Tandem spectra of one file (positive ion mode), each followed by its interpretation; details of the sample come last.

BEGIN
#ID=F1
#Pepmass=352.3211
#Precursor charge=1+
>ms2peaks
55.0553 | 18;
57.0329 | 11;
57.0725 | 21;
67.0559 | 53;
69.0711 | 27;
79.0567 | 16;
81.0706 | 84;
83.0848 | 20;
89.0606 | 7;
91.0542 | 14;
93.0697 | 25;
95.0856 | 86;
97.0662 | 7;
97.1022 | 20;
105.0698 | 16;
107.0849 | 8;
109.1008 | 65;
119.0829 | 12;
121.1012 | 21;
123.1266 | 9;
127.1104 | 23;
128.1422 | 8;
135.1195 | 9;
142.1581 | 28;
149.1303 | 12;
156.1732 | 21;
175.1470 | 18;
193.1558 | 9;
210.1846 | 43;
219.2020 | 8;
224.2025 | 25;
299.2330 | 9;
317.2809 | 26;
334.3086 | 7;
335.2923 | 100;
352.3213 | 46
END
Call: The ion is C22H42NO2+. Likely class: Fatty Acyls. Observed at 8.2 min.
Peaks:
  55.0553 = C4H7+
  57.0329 = C3H5O+
  69.0711 = C5H9+
  81.0706 = C6H9+
  83.0848 = C6H11+
  91.0542 = C7H7+
  93.0697 = C7H9+
  95.0856 = C7H11+
  97.0662 = C6H9O+
  97.1022 = C7H13+
  105.0698 = C8H9+
  107.0849 = C8H11+
  109.1008 = C8H13+
  121.1012 = C9H13+
  127.1104 = C8H15O+
  175.1470 = C13H19+
  210.1846 = C13H24NO+
  224.2025 = C14H26NO+
  334.3086 = C22H40NO+ (H2O lost)
  335.2923 = C22H39O2+ (NH3 lost)
  352.3213 = precursor

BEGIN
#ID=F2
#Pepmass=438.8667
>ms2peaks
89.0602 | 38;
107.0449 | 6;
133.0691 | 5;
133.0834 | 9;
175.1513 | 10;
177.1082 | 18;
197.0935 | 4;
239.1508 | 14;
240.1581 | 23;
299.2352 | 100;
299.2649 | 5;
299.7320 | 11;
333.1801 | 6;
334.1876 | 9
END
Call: Not annotated. Observed at 8.3 min.

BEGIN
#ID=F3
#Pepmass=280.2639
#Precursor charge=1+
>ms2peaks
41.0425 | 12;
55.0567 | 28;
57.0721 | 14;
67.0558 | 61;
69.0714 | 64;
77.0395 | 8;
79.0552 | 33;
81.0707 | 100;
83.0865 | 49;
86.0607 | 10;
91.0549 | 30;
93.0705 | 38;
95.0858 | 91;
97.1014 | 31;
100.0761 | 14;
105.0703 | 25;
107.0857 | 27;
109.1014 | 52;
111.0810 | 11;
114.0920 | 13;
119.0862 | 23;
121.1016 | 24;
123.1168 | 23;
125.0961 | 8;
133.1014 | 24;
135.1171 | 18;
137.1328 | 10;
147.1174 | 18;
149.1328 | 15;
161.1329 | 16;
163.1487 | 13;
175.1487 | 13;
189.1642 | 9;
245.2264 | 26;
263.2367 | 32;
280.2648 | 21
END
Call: The ion is C18H34NO+. Likely class: Fatty Acyls. Observed at 8.3 min.
Peaks:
  67.0558 = C5H7+
  69.0714 = C5H9+
  77.0395 = C6H5+
  79.0552 = C6H7+
  81.0707 = C6H9+
  83.0865 = C6H11+
  86.0607 = C4H8NO+
  91.0549 = C7H7+
  93.0705 = C7H9+
  95.0858 = C7H11+
  97.1014 = C7H13+
  100.0761 = C5H10NO+
  105.0703 = C8H9+
  107.0857 = C8H11+
  109.1014 = C8H13+
  111.0810 = C7H11O+
  114.0920 = C6H12NO+
  119.0862 = C9H11+
  121.1016 = C9H13+
  123.1168 = C9H15+
  125.0961 = C8H13O+
  133.1014 = C10H13+
  135.1171 = C10H15+
  137.1328 = C10H17+
  147.1174 = C11H15+
  149.1328 = C11H17+
  163.1487 = C12H19+
  245.2264 = C18H29+ (H2O + NH3 lost)
  263.2367 = C18H31O+ (NH3 lost)
  280.2648 = precursor

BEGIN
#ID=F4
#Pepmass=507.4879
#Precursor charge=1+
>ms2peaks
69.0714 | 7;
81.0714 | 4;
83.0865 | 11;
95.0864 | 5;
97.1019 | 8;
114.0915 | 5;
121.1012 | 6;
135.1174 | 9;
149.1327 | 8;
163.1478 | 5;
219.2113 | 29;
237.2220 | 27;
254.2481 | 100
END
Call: The ion is C32H63N2O2+. Observed at 8.1 min.
Peaks:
  69.0714 = C5H9+
  81.0714 = C6H9+
  83.0865 = C6H11+
  95.0864 = C7H11+
  97.1019 = C7H13+
  114.0915 = C6H12NO+
  121.1012 = C9H13+
  135.1174 = C10H15+
  149.1327 = C11H17+
  163.1478 = C12H19+
  219.2113 = C16H27+
  237.2220 = C16H29O+
  254.2481 = C16H32NO+

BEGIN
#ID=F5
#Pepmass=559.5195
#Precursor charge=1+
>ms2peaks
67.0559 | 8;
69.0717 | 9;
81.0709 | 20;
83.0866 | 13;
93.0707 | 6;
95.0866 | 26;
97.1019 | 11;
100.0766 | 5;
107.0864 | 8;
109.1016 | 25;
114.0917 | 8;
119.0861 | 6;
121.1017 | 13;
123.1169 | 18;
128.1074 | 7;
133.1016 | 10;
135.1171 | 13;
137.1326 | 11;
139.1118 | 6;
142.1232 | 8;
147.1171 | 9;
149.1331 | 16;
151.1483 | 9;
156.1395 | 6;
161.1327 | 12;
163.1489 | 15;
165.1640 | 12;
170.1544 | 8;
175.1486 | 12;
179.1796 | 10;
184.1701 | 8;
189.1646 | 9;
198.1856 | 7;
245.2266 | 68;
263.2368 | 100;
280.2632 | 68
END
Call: The ion is C36H67N2O2+. Observed at 8.3 min.
Peaks:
  81.0709 = C6H9+
  83.0866 = C6H11+
  93.0707 = C7H9+
  95.0866 = C7H11+
  97.1019 = C7H13+
  100.0766 = C5H10NO+
  107.0864 = C8H11+
  109.1016 = C8H13+
  114.0917 = C6H12NO+
  119.0861 = C9H11+
  121.1017 = C9H13+
  123.1169 = C9H15+
  128.1074 = C7H14NO+
  133.1016 = C10H13+
  135.1171 = C10H15+
  137.1326 = C10H17+
  139.1118 = C9H15O+
  142.1232 = C8H16NO+
  147.1171 = C11H15+
  149.1331 = C11H17+
  151.1483 = C11H19+
  156.1395 = C9H18NO+
  161.1327 = C12H17+
  163.1489 = C12H19+
  165.1640 = C12H21+
  170.1544 = C10H20NO+
  175.1486 = C13H19+
  179.1796 = C13H23+
  184.1701 = C11H22NO+
  189.1646 = C14H21+
  198.1856 = C12H24NO+
  245.2266 = C18H29+
  263.2368 = C18H31O+
  280.2632 = C18H34NO+

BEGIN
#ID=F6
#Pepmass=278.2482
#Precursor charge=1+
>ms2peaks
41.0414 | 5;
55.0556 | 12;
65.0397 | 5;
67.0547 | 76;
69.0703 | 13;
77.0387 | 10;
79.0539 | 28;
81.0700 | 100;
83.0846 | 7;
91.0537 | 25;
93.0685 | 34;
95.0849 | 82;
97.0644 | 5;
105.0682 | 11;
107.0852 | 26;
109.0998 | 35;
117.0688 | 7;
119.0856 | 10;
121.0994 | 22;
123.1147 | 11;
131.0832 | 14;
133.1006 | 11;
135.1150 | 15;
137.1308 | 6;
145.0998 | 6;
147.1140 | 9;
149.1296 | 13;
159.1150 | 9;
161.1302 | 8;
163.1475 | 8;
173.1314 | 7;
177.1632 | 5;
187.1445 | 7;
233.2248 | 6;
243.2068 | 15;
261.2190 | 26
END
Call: The ion is C18H32NO+. Likely class: Fatty Acyls. Observed at 8.1 min.
Peaks:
  55.0556 = C4H7+
  65.0397 = C5H5+
  67.0547 = C5H7+
  69.0703 = C5H9+
  77.0387 = C6H5+
  79.0539 = C6H7+
  81.0700 = C6H9+
  83.0846 = C6H11+
  91.0537 = C7H7+
  93.0685 = C7H9+
  95.0849 = C7H11+
  97.0644 = C6H9O+
  107.0852 = C8H11+
  109.0998 = C8H13+
  117.0688 = C9H9+
  119.0856 = C9H11+
  133.1006 = C10H13+
  145.0998 = C11H13+
  163.1475 = C12H19+
  177.1632 = C13H21+
  233.2248 = C17H29+ (CH3NO lost)

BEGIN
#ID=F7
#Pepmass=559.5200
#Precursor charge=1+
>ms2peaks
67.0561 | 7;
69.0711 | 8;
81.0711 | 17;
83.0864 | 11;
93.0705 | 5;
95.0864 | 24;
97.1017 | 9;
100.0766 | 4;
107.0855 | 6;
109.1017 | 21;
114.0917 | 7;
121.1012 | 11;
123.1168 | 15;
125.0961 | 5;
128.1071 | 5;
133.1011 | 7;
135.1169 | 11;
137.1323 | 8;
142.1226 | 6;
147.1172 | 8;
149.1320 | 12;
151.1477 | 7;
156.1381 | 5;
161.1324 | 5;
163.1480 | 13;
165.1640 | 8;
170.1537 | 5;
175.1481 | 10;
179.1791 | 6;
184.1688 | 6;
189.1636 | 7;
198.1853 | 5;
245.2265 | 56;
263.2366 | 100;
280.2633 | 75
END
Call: The ion is C36H67N2O2+. Observed at 8.3 min.
Peaks:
  69.0711 = C5H9+
  81.0711 = C6H9+
  83.0864 = C6H11+
  93.0705 = C7H9+
  95.0864 = C7H11+
  97.1017 = C7H13+
  100.0766 = C5H10NO+
  107.0855 = C8H11+
  109.1017 = C8H13+
  114.0917 = C6H12NO+
  121.1012 = C9H13+
  123.1168 = C9H15+
  125.0961 = C8H13O+
  128.1071 = C7H14NO+
  133.1011 = C10H13+
  135.1169 = C10H15+
  137.1323 = C10H17+
  142.1226 = C8H16NO+
  147.1172 = C11H15+
  149.1320 = C11H17+
  151.1477 = C11H19+
  156.1381 = C9H18NO+
  161.1324 = C12H17+
  163.1480 = C12H19+
  165.1640 = C12H21+
  170.1537 = C10H20NO+
  175.1481 = C13H19+
  179.1791 = C13H23+
  184.1688 = C11H22NO+
  189.1636 = C14H21+
  198.1853 = C12H24NO+
  245.2265 = C18H29+
  263.2366 = C18H31O+
  280.2633 = C18H34NO+

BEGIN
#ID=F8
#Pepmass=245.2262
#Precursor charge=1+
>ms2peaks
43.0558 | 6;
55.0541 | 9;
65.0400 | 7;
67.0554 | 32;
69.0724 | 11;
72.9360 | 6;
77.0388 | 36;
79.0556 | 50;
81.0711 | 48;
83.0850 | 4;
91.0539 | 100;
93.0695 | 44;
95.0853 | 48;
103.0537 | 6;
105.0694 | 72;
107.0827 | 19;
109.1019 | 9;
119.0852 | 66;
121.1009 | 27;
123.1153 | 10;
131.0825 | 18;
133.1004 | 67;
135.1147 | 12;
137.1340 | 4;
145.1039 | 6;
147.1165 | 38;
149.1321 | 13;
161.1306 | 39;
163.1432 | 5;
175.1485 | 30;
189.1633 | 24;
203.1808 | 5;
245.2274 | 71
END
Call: The ion is C18H29+. Observed at 8.3 min.
Peaks:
  55.0541 = C4H7+
  65.0400 = C5H5+
  67.0554 = C5H7+
  77.0388 = C6H5+
  79.0556 = C6H7+
  81.0711 = C6H9+
  83.0850 = C6H11+
  91.0539 = C7H7+
  93.0695 = C7H9+
  95.0853 = C7H11+
  103.0537 = C8H7+
  105.0694 = C8H9+
  109.1019 = C8H13+
  119.0852 = C9H11+
  121.1009 = C9H13+
  133.1004 = C10H13+
  137.1340 = C10H17+
  147.1165 = C11H15+ (C7H14 lost)
  149.1321 = C11H17+ (C7H12 lost)
  175.1485 = C13H19+ (C5H10 lost)
  189.1633 = C14H21+ (C4H8 lost)
  203.1808 = C15H23+ (C3H6 lost)
  245.2274 = precursor

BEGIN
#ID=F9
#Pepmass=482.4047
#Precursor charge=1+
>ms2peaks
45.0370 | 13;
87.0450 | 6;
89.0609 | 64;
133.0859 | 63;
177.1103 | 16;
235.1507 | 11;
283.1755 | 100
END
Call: C25H56NO7+; most likely C25H52O7 as [M+NH4]+. No structure assigned. Likely class: Organooxygen compounds. Observed at 8.3 min.
Structure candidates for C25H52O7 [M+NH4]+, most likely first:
  CCCCCCCCCCCCCOCCOCCOCCOCCOCCOCCO (28%)
  CCCCCCCCCCCC(C)OCCOCCOCCOCCOCCOCCO (in silico) (6%)
  other (66%)
Peaks:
  87.0450 = C4H7O2+
  283.1755 = C12H27O7+

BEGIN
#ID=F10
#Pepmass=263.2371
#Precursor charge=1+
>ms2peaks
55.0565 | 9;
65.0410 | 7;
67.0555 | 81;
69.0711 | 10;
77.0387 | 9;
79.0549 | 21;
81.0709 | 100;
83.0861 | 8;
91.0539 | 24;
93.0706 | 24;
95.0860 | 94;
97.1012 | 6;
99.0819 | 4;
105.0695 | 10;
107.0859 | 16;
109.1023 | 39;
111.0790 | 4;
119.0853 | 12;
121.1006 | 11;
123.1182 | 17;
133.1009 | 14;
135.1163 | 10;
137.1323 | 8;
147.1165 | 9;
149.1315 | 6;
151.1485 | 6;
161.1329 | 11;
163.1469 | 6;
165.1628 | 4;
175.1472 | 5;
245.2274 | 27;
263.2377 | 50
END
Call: The ion is C18H31O+. Likely class: Fatty Acyls. Observed at 8.3 min.
Peaks:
  67.0555 = C5H7+
  69.0711 = C5H9+
  77.0387 = C6H5+
  79.0549 = C6H7+
  81.0709 = C6H9+
  83.0861 = C6H11+
  91.0539 = C7H7+
  93.0706 = C7H9+
  95.0860 = C7H11+
  97.1012 = C7H13+
  99.0819 = C6H11O+
  105.0695 = C8H9+
  107.0859 = C8H11+
  109.1023 = C8H13+
  119.0853 = C9H11+
  121.1006 = C9H13+
  123.1182 = C9H15+
  133.1009 = C10H13+
  135.1163 = C10H15+
  137.1323 = C10H17+
  147.1165 = C11H15+
  149.1315 = C11H17+
  151.1485 = C11H19+
  161.1329 = C12H17+
  163.1469 = C12H19+
  165.1628 = C12H21+ (C6H10O lost)
  175.1472 = C13H19+ (C5H12O lost)
  245.2274 = C18H29+ (H2O lost)
  263.2377 = precursor

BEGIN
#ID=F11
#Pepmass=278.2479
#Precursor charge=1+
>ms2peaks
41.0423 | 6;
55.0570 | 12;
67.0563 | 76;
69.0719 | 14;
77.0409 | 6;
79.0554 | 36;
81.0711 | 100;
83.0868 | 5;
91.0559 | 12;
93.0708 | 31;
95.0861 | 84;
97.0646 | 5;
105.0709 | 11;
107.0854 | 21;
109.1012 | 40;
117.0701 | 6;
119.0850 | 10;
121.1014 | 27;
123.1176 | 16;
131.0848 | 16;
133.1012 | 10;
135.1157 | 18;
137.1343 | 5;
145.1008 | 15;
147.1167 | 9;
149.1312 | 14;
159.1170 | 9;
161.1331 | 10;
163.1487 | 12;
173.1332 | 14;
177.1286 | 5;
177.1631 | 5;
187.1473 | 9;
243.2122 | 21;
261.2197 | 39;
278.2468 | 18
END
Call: The ion is C18H32NO+. Likely class: Fatty Acyls. Observed at 8.0 min.
Peaks:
  79.0554 = C6H7+
  81.0711 = C6H9+
  83.0868 = C6H11+
  93.0708 = C7H9+
  95.0861 = C7H11+
  97.0646 = C6H9O+
  105.0709 = C8H9+
  107.0854 = C8H11+
  109.1012 = C8H13+
  117.0701 = C9H9+
  119.0850 = C9H11+
  121.1014 = C9H13+
  123.1176 = C9H15+
  131.0848 = C10H11+
  133.1012 = C10H13+
  135.1157 = C10H15+
  145.1008 = C11H13+
  147.1167 = C11H15+
  149.1312 = C11H17+
  161.1331 = C12H17+
  163.1487 = C12H19+
  177.1286 = C12H17O+
  177.1631 = C13H21+
  243.2122 = C18H27+ (H2O + NH3 lost)
  261.2197 = C18H29O+ (NH3 lost)
  278.2468 = precursor

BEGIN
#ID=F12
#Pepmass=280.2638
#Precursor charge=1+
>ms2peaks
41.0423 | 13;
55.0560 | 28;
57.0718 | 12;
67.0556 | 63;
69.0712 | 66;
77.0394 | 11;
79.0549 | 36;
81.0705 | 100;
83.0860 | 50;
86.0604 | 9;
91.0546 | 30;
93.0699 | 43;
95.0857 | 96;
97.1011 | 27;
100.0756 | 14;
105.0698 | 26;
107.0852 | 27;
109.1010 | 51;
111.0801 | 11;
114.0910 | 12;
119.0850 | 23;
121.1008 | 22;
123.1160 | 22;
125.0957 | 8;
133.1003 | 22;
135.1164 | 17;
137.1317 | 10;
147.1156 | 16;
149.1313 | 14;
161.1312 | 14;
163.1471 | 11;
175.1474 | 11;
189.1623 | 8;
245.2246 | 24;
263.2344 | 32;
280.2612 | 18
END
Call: The ion is C18H34NO+. Likely class: Fatty Acyls. Observed at 8.3 min.
Peaks:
  67.0556 = C5H7+
  69.0712 = C5H9+
  77.0394 = C6H5+
  79.0549 = C6H7+
  81.0705 = C6H9+
  83.0860 = C6H11+
  86.0604 = C4H8NO+
  91.0546 = C7H7+
  93.0699 = C7H9+
  95.0857 = C7H11+
  97.1011 = C7H13+
  100.0756 = C5H10NO+
  105.0698 = C8H9+
  107.0852 = C8H11+
  109.1010 = C8H13+
  111.0801 = C7H11O+
  114.0910 = C6H12NO+
  119.0850 = C9H11+
  121.1008 = C9H13+
  123.1160 = C9H15+
  125.0957 = C8H13O+
  133.1003 = C10H13+
  135.1164 = C10H15+
  137.1317 = C10H17+
  147.1156 = C11H15+
  149.1313 = C11H17+
  163.1471 = C12H19+
  245.2246 = C18H29+ (H2O + NH3 lost)
  280.2612 = precursor

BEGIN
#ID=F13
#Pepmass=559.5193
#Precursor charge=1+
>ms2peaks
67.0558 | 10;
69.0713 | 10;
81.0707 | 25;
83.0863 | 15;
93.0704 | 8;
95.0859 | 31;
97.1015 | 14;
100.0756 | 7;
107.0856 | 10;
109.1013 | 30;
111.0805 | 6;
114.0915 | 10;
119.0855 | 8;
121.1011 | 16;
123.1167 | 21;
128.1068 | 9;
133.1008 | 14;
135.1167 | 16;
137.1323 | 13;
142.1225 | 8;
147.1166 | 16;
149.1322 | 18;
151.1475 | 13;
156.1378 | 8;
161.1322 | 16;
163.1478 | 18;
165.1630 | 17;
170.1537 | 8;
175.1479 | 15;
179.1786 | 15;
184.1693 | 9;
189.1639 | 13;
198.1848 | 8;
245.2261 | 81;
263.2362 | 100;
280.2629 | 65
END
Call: The ion is C36H67N2O2+. Observed at 8.3 min.
Peaks:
  69.0713 = C5H9+
  81.0707 = C6H9+
  83.0863 = C6H11+
  93.0704 = C7H9+
  95.0859 = C7H11+
  97.1015 = C7H13+
  100.0756 = C5H10NO+
  107.0856 = C8H11+
  109.1013 = C8H13+
  111.0805 = C7H11O+
  114.0915 = C6H12NO+
  119.0855 = C9H11+
  121.1011 = C9H13+
  123.1167 = C9H15+
  128.1068 = C7H14NO+
  133.1008 = C10H13+
  135.1167 = C10H15+
  137.1323 = C10H17+
  142.1225 = C8H16NO+
  147.1166 = C11H15+
  149.1322 = C11H17+
  151.1475 = C11H19+
  156.1378 = C9H18NO+
  161.1322 = C12H17+
  163.1478 = C12H19+
  165.1630 = C12H21+
  170.1537 = C10H20NO+
  175.1479 = C13H19+
  179.1786 = C13H23+
  184.1693 = C11H22NO+
  189.1639 = C14H21+
  198.1848 = C12H24NO+
  245.2261 = C18H29+
  263.2362 = C18H31O+
  280.2629 = C18H34NO+

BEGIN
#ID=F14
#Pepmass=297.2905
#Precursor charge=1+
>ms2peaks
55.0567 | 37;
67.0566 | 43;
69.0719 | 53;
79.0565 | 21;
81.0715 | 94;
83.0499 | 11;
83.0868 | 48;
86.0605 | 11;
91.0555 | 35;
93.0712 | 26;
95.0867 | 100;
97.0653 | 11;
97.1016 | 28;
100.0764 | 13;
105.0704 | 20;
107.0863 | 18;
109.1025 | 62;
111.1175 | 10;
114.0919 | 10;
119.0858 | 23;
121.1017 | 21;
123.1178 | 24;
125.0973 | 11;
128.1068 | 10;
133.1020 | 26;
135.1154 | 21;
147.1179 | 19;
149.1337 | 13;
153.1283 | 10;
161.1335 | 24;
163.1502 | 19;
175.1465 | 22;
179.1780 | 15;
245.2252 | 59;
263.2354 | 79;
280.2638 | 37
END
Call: The ion is C18H37N2O+. Another ion of the same compound would help confirm this. Observed at 8.3 min.
Peaks:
  83.0499 = C5H7O+
  83.0868 = C6H11+
  86.0605 = C4H8NO+
  91.0555 = C7H7+
  93.0712 = C7H9+
  95.0867 = C7H11+
  97.0653 = C6H9O+
  97.1016 = C7H13+
  100.0764 = C5H10NO+
  105.0704 = C8H9+
  107.0863 = C8H11+
  109.1025 = C8H13+
  111.1175 = C8H15+
  114.0919 = C6H12NO+
  119.0858 = C9H11+
  121.1017 = C9H13+
  123.1178 = C9H15+
  125.0973 = C8H13O+
  128.1068 = C7H14NO+
  133.1020 = C10H13+
  135.1154 = C10H15+
  147.1179 = C11H15+
  149.1337 = C11H17+
  153.1283 = C10H17O+
  161.1335 = C12H17+
  179.1780 = C13H23+
  280.2638 = C18H34NO+ (NH3 lost)

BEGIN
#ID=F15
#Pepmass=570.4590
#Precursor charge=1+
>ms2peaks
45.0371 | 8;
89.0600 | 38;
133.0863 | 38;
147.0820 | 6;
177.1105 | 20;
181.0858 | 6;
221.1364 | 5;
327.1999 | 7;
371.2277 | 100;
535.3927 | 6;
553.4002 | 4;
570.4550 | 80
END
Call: C29H64NO9+; most likely C29H60O9 as [M+NH4]+. No structure assigned. Observed at 8.2 min.
Structure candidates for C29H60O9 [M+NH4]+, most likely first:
  CCCCCCCCCCCC(C)OCCOCCOCCOCCOCCOCCOCCOCCO (23%)
  CCCCCCCCCCCCCOCCOCCOCCOCCOCCOCCOCCOCCO (6%)
  CCCCCCC(CCCCCC)OCCOCCOCCOCCOCCOCCOCCOCCO (in silico) (3%)
  other (68%)
Peaks:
  89.0600 = C4H9O2+
  133.0863 = C6H13O3+
  147.0820 = C10H11O+
  181.0858 = C10H13O3+
  327.1999 = C14H31O8+
  371.2277 = C16H35O9+
  570.4550 = precursor

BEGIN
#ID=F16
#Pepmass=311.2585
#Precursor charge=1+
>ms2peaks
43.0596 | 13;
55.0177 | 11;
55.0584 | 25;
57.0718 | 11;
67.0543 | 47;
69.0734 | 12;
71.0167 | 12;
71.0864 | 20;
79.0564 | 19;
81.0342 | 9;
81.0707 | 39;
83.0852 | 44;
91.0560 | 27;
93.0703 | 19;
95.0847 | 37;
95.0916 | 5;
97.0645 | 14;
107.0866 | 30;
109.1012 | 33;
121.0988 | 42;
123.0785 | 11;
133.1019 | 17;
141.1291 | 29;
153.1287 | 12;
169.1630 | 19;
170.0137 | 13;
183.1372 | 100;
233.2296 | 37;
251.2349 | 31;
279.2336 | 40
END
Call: The ion is C19H35O3+. Observed at 8.2 min.
Peaks:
  55.0177 = C3H3O+
  67.0543 = C5H7+
  71.0864 = C5H11+
  81.0342 = C5H5O+
  81.0707 = C6H9+
  83.0852 = C6H11+
  93.0703 = C7H9+
  95.0847 = C7H11+
  97.0645 = C6H9O+
  107.0866 = C8H11+
  109.1012 = C8H13+
  133.1019 = C10H13+
  153.1287 = C10H17O+
  183.1372 = C11H19O2+
  251.2349 = C17H31O+ (C2H4O2 lost)
  279.2336 = C18H31O2+ (CH4O lost)

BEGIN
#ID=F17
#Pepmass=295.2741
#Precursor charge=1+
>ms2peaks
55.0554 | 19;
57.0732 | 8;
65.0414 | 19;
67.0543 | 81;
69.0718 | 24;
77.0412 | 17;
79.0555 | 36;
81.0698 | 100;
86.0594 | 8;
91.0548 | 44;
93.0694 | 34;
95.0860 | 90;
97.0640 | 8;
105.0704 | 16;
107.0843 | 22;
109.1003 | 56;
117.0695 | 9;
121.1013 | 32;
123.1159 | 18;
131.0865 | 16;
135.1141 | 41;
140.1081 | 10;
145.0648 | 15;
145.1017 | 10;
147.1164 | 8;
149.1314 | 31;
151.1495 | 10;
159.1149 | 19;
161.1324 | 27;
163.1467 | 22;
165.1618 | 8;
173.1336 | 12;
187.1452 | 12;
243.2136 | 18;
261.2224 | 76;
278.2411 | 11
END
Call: The ion is C18H35N2O+. Another ion of the same compound would help confirm this. Observed at 8.1 min.
Peaks:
  55.0554 = C4H7+
  67.0543 = C5H7+
  79.0555 = C6H7+
  81.0698 = C6H9+
  86.0594 = C4H8NO+
  91.0548 = C7H7+
  93.0694 = C7H9+
  95.0860 = C7H11+
  97.0640 = C6H9O+
  105.0704 = C8H9+
  107.0843 = C8H11+
  109.1003 = C8H13+
  117.0695 = C9H9+
  121.1013 = C9H13+
  123.1159 = C9H15+
  131.0865 = C10H11+
  140.1081 = C8H14NO+
  145.1017 = C11H13+
  147.1164 = C11H15+
  149.1314 = C11H17+
  151.1495 = C11H19+
  161.1324 = C12H17+
  163.1467 = C12H19+

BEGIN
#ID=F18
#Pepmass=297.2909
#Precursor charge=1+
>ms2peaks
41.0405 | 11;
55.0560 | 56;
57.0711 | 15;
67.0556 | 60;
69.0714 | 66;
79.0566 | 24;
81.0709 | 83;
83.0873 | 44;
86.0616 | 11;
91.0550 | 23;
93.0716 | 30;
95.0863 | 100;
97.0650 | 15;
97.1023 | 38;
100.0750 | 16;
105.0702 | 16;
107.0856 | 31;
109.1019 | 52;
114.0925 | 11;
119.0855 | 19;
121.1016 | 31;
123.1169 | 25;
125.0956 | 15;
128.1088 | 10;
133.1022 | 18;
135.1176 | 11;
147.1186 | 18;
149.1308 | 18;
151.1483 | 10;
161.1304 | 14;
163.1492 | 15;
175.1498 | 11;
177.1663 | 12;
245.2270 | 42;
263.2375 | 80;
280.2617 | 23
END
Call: The ion is C18H37N2O+. Another ion of the same compound would help confirm this. Observed at 8.3 min.
Peaks:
  57.0711 = C4H9+
  67.0556 = C5H7+
  69.0714 = C5H9+
  81.0709 = C6H9+
  86.0616 = C4H8NO+
  91.0550 = C7H7+
  95.0863 = C7H11+
  97.0650 = C6H9O+
  97.1023 = C7H13+
  100.0750 = C5H10NO+
  105.0702 = C8H9+
  107.0856 = C8H11+
  109.1019 = C8H13+
  114.0925 = C6H12NO+
  119.0855 = C9H11+
  121.1016 = C9H13+
  123.1169 = C9H15+
  125.0956 = C8H13O+
  133.1022 = C10H13+
  135.1176 = C10H15+
  151.1483 = C11H19+
  163.1492 = C12H19+
  280.2617 = C18H34NO+ (NH3 lost)

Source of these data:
Source given for the study: unidentified soil organisms
Acquired on: TripleTOF 5600
Method: positive mode, TripleTOF 5600
Material: soil
Title: Nitrogen deposition soil samples
Tags: untargeted soil metabolomics
